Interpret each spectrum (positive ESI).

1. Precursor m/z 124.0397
strong (>30%): 78.035 [C5H4N+ loss of CH2O2] 80.050 [C5H6N+ loss of CO2] 124.040 [C6H6NO2+ precursor]
medium (5-30%): 79.041 [C5H5N+•] 81.053 96.045 106.029 [C6H4NO+ loss of H2O]
weak (<5%): 82.052 91.055 122.025
Which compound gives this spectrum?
[M+H]+ of nicotinic acid (C6H5NO2); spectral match. O=C(O)c1cccnc1 Alternative with the same formula: Isonicotinic acid (O=C(O)c1ccncc1). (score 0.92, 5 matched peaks). RT = 0.3 min

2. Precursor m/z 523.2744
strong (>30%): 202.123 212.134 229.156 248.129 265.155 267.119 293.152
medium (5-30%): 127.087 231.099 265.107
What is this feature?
Unknown. RT = 3.7 min

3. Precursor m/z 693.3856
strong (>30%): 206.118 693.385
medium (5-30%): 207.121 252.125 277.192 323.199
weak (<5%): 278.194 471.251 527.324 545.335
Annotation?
No annotation. RT = 4.1 min

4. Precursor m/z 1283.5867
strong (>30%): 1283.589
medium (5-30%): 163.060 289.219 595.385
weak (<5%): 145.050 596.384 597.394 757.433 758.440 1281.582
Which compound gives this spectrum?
Unassigned. RT = 4.2 min

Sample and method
Study organism: Homo sapiens
Instrument: maXis
Run details: method: C18 RP-UHPLC, positive polarity, Bruker maXis Impact; extract: ethanol
Project: CIAO C18-LC-MS/MS Positive Polarity
Keywords: fecal, plasma, food
